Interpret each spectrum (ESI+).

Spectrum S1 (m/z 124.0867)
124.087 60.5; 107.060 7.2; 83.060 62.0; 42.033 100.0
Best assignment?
The ion is C6H10N3+. Confidence 1.00. Retention time: 13.4 min.
Assigned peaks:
  42.033 = C2H4N+
  83.060 = C4H7N2+
  107.060 = C6H7N2+
  124.087 = C6H10N3+ (precursor)

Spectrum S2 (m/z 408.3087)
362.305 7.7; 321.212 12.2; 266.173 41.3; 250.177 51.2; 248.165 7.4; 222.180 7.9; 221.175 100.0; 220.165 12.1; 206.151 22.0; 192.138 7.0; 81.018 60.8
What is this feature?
Unknown. Retention time: 13.4 min.

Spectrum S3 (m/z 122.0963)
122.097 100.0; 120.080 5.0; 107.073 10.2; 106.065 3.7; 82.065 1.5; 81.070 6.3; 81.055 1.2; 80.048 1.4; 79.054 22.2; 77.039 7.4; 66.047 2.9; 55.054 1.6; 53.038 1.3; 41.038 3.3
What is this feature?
C8H12N+; most likely C8H11N as [M+H]+. No structure assigned. Class: Pyridines and derivatives. Confidence 0.97. Retention time: 13.4 min.
Assigned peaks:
  41.038 = C3H5+
  53.038 = C4H5+
  55.054 = C4H7+
  79.054 = C6H7+
  80.048 = C5H6N+
  81.070 = C6H9+
  82.065 = C5H8N+
  106.065 = C7H8N+
  107.073 = C7H9N+•
  122.097 = C8H12N+ (precursor)
Candidates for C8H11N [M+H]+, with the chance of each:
  2,4,6-Trimethylpyridine, Cc1cc(C)nc(C)c1 (0.48)
  2,3,6-trimethylpyridine, Cc1ccc(C)c(C)n1 (0.06)
  not listed (0.46)

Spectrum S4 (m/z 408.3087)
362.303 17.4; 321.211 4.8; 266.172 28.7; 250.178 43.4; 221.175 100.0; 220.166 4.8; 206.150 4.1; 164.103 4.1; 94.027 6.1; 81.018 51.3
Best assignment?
Not annotated. Retention time: 13.4 min.

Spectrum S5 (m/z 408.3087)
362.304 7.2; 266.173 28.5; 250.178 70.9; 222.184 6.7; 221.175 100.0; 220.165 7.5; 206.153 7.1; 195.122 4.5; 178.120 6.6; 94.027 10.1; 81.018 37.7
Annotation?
Unassigned. Retention time: 13.4 min.

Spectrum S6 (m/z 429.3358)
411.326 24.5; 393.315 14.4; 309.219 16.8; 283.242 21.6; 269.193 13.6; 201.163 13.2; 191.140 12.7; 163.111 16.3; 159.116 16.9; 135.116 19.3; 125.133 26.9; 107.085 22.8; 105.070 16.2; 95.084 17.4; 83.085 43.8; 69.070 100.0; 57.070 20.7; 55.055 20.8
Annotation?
The ion is C28H45O3+. Confidence 1.00. Retention time: 13.3 min.
Assigned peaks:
  55.055 = C4H7+
  57.070 = C4H9+
  69.070 = C5H9+
  83.085 = C6H11+
  95.084 = C7H11+
  105.070 = C8H9+
  107.085 = C8H11+
  125.133 = C9H17+
  135.116 = C10H15+
  159.116 = C12H15+
  163.111 = C11H15O+
  201.163 = C15H21+
  283.242 = C21H31+
  393.315 = C28H41O+
  411.326 = C28H43O2+

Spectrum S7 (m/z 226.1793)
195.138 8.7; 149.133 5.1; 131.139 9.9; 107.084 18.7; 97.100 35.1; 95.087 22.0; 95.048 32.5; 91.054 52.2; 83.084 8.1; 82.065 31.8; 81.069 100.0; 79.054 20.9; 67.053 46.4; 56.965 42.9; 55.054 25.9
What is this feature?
The ion is C13H24NO2+. Confidence 0.97. Retention time: 13.4 min.
Assigned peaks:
  55.054 = C4H7+
  67.053 = C5H7+
  79.054 = C6H7+
  81.069 = C6H9+
  82.065 = C5H8N+
  91.054 = C7H7+
  95.048 = C6H7O+
  97.100 = C7H13+
  107.084 = C8H11+
  195.138 = C12H19O2+

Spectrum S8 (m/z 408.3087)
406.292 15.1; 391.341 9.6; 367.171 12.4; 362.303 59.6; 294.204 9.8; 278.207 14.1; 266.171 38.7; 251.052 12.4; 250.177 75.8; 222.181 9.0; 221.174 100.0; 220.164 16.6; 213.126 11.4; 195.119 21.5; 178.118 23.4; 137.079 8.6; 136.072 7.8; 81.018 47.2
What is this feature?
Not annotated. Retention time: 13.3 min.

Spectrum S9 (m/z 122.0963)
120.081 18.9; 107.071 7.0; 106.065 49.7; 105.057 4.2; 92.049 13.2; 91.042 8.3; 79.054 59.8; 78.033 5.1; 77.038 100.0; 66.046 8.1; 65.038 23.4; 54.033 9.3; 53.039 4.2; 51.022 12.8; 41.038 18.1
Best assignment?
C8H12N+; most likely C8H11N as [M+H]+. No structure assigned. Class: Pyridines and derivatives. Confidence 0.99. Retention time: 13.2 min.
Assigned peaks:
  41.038 = C3H5+
  51.022 = C4H3+
  53.039 = C4H5+
  54.033 = C3H4N+
  65.038 = C5H5+
  77.038 = C6H5+
  78.033 = C5H4N+
  79.054 = C6H7+
  92.049 = C6H6N+
  106.065 = C7H8N+
Candidates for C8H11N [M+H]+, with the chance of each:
  2,4,6-Trimethylpyridine, Cc1cc(C)nc(C)c1 (0.28)
  2,3,6-trimethylpyridine, Cc1ccc(C)c(C)n1 (0.06)
  2,3,5-Trimethylpyridine, Cc1cnc(C)c(C)c1 (0.04)
  not listed (0.62)

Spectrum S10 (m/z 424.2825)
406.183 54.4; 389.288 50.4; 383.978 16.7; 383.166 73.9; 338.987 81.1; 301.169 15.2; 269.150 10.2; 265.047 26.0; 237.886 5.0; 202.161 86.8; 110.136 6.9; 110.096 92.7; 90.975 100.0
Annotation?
No confident match or formula. Retention time: 13.4 min.

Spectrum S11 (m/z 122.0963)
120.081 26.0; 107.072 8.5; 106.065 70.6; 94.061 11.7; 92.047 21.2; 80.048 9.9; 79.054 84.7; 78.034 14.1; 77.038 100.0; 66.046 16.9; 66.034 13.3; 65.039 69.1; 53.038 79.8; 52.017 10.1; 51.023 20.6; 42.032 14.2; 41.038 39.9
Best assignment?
The ion is C8H12N+. Class: Pyridines and derivatives. Confidence 1.00. Retention time: 13.3 min.
Assigned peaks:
  41.038 = C3H5+
  51.023 = C4H3+
  52.017 = C3H2N+
  53.038 = C4H5+
  65.039 = C5H5+
  66.034 = C4H4N+
  77.038 = C6H5+
  78.034 = C5H4N+
  79.054 = C6H7+
  80.048 = C5H6N+
  106.065 = C7H8N+

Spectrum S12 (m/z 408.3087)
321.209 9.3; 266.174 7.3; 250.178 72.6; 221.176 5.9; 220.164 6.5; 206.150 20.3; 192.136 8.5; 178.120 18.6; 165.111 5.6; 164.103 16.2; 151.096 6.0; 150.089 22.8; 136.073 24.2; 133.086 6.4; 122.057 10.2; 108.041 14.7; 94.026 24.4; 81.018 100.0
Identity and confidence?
Unknown. Retention time: 13.4 min.

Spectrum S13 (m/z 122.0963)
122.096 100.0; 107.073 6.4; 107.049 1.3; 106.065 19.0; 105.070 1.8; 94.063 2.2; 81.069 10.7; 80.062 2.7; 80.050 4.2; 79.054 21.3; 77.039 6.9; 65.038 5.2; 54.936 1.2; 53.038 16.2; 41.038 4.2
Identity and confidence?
The ion is C8H12N+. Class: Pyridines and derivatives. Confidence 1.00. Retention time: 13.2 min.
Assigned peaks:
  41.038 = C3H5+
  53.038 = C4H5+
  65.038 = C5H5+
  77.039 = C6H5+
  79.054 = C6H7+
  80.050 = C5H6N+
  81.069 = C6H9+
  105.070 = C8H9+
  106.065 = C7H8N+
  107.073 = C7H9N+•
  122.096 = C8H12N+ (precursor)

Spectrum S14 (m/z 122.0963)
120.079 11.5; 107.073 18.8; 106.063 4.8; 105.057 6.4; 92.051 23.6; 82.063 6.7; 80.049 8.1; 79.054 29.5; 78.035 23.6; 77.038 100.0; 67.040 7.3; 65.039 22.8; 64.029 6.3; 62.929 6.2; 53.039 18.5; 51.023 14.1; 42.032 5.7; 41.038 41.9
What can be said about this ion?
C8H12N+; most likely C8H11N as [M+H]+. No structure assigned. Class: Pyridines and derivatives. Confidence 0.97. Retention time: 13.3 min.
Assigned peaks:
  41.038 = C3H5+
  51.023 = C4H3+
  53.039 = C4H5+
  65.039 = C5H5+
  77.038 = C6H5+
  79.054 = C6H7+
  80.049 = C5H6N+
  107.073 = C7H9N+•
Candidates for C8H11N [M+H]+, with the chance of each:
  2,4,6-Trimethylpyridine, Cc1cc(C)nc(C)c1 (0.28)
  2,3,6-trimethylpyridine, Cc1ccc(C)c(C)n1 (0.06)
  2,3,5-Trimethylpyridine, Cc1cnc(C)c(C)c1 (0.04)
  not listed (0.62)

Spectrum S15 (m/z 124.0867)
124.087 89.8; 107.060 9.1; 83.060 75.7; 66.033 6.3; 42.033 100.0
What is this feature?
The ion is C6H10N3+. Confidence 1.00. Retention time: 13.3 min.
Assigned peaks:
  42.033 = C2H4N+
  66.033 = C4H4N+
  83.060 = C4H7N2+
  107.060 = C6H7N2+
  124.087 = C6H10N3+ (precursor)

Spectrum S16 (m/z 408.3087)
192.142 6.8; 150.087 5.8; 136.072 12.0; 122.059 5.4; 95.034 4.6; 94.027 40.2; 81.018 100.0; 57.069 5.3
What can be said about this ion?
Not annotated. Retention time: 13.4 min.

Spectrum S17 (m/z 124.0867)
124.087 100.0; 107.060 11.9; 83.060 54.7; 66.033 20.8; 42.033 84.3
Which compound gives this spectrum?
The ion is C6H10N3+. Confidence 1.00. Retention time: 13.3 min.
Assigned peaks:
  42.033 = C2H4N+
  66.033 = C4H4N+
  83.060 = C4H7N2+
  107.060 = C6H7N2+
  124.087 = C6H10N3+ (precursor)

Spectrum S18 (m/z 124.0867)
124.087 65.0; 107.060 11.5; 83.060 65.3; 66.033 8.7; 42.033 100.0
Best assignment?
The ion is C6H10N3+. Confidence 1.00. Retention time: 13.3 min.
Assigned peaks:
  42.033 = C2H4N+
  66.033 = C4H4N+
  83.060 = C4H7N2+
  107.060 = C6H7N2+
  124.087 = C6H10N3+ (precursor)

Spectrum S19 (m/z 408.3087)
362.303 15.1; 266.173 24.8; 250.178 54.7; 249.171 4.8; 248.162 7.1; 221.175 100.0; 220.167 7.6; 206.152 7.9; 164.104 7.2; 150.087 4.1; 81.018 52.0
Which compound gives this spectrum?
Unassigned. Retention time: 13.3 min.

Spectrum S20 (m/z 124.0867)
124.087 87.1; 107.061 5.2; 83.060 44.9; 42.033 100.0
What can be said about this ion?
The ion is C6H10N3+. Confidence 1.00. Retention time: 13.4 min.
Assigned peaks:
  42.033 = C2H4N+
  83.060 = C4H7N2+
  107.061 = C6H7N2+
  124.087 = C6H10N3+ (precursor)

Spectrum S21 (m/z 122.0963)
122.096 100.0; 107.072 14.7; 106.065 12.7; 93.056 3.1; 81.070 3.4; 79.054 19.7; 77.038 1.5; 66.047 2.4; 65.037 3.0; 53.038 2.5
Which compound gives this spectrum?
C8H12N+; most likely C8H11N as [M+H]+. No structure assigned. Class: Pyridines and derivatives. Confidence 0.97. Retention time: 13.4 min.
Assigned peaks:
  53.038 = C4H5+
  77.038 = C6H5+
  79.054 = C6H7+
  81.070 = C6H9+
  106.065 = C7H8N+
  107.072 = C7H9N+•
  122.096 = C8H12N+ (precursor)
Candidates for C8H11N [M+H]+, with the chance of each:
  2,4,6-Trimethylpyridine, Cc1cc(C)nc(C)c1 (0.48)
  2,3,6-trimethylpyridine, Cc1ccc(C)c(C)n1 (0.06)
  not listed (0.46)

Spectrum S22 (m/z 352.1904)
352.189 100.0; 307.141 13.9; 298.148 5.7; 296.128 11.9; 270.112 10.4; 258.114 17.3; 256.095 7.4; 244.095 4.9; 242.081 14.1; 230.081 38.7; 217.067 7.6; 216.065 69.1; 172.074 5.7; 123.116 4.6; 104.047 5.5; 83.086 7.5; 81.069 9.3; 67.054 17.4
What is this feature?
The ion is C22H26NO3+. Confidence 0.90. Retention time: 13.3 min.
Assigned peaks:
  67.054 = C5H7+
  81.069 = C6H9+
  83.086 = C6H11+
  123.116 = C9H15+
  172.074 = C11H10NO+
  216.065 = C12H10NO3+
  230.081 = C13H12NO3+
  242.081 = C14H12NO3+
  270.112 = C16H16NO3+
  296.128 = C18H18NO3+
  352.189 = C22H26NO3+ (precursor)

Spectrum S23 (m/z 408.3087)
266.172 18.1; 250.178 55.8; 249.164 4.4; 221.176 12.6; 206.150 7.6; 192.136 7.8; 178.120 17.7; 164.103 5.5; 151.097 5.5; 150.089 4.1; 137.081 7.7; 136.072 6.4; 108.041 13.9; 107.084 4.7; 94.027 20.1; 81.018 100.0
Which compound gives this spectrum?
No annotation. Retention time: 13.2 min.

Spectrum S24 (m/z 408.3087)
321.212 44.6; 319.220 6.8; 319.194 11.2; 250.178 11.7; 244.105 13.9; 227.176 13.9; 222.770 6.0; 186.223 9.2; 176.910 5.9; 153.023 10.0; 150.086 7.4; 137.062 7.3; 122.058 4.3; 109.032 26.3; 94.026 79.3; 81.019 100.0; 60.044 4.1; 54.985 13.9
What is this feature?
No confident match or formula. Retention time: 13.4 min.

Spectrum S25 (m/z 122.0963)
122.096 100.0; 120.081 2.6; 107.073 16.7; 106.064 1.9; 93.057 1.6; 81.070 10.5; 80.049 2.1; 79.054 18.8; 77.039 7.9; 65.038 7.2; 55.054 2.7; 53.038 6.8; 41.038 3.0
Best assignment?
The ion is C8H12N+. Class: Pyridines and derivatives. Confidence 1.00. Retention time: 13.3 min.
Assigned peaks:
  41.038 = C3H5+
  53.038 = C4H5+
  55.054 = C4H7+
  65.038 = C5H5+
  77.039 = C6H5+
  79.054 = C6H7+
  80.049 = C5H6N+
  81.070 = C6H9+
  107.073 = C7H9N+•
  122.096 = C8H12N+ (precursor)

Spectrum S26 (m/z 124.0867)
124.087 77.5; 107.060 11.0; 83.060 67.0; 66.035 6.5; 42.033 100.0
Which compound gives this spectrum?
The ion is C6H10N3+. Confidence 1.00. Retention time: 13.3 min.
Assigned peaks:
  42.033 = C2H4N+
  66.035 = C4H4N+
  83.060 = C4H7N2+
  107.060 = C6H7N2+
  124.087 = C6H10N3+ (precursor)

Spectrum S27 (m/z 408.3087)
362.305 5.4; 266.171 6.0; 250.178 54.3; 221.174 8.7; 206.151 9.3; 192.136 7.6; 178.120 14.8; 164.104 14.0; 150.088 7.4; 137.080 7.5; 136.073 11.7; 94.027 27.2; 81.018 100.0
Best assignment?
Unassigned. Retention time: 13.3 min.

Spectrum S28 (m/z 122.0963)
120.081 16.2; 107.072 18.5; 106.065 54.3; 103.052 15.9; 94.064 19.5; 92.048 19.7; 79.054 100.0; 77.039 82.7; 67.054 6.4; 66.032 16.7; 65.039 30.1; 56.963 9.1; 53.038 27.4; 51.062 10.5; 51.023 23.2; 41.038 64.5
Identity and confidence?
C8H12N+; most likely C8H11N as [M+H]+. No structure assigned. Class: Pyridines and derivatives. Confidence 0.97. Retention time: 13.3 min.
Assigned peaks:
  41.038 = C3H5+
  51.023 = C4H3+
  53.038 = C4H5+
  65.039 = C5H5+
  67.054 = C5H7+
  77.039 = C6H5+
  79.054 = C6H7+
  94.064 = C6H8N+
  106.065 = C7H8N+
  107.072 = C7H9N+•
Candidates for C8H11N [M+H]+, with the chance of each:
  2,4,6-Trimethylpyridine, Cc1cc(C)nc(C)c1 (0.28)
  2,3,6-trimethylpyridine, Cc1ccc(C)c(C)n1 (0.06)
  2,3,5-Trimethylpyridine, Cc1cnc(C)c(C)c1 (0.04)
  not listed (0.62)

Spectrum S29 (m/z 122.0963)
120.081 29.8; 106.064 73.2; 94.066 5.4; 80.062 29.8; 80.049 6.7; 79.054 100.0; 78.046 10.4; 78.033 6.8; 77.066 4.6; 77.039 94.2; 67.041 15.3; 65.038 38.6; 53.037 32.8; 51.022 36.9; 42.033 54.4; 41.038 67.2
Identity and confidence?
C8H12N+; most likely C8H11N as [M+H]+. No structure assigned. Class: Pyridines and derivatives. Confidence 0.98. Retention time: 13.4 min.
Assigned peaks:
  41.038 = C3H5+
  42.033 = C2H4N+
  51.022 = C4H3+
  65.038 = C5H5+
  77.039 = C6H5+
  78.046 = C6H6+•
  79.054 = C6H7+
  80.049 = C5H6N+
  94.066 = C6H8N+
  106.064 = C7H8N+
Candidates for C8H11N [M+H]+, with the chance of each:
  2,4,6-Trimethylpyridine, Cc1cc(C)nc(C)c1 (0.28)
  2,3,6-trimethylpyridine, Cc1ccc(C)c(C)n1 (0.06)
  2,3,5-Trimethylpyridine, Cc1cnc(C)c(C)c1 (0.04)
  not listed (0.62)

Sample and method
Species: Aspergillus section Flavi
Acquired on: Agilent Quadrupole Time-of-Flight LC/MS
Study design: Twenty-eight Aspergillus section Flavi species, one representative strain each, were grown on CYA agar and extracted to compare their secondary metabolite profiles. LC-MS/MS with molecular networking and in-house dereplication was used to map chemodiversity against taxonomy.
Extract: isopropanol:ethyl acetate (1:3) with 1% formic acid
Material: agar culture plugs
Medium: Czapek yeast agar (CYA)
Time: 7 days
Study: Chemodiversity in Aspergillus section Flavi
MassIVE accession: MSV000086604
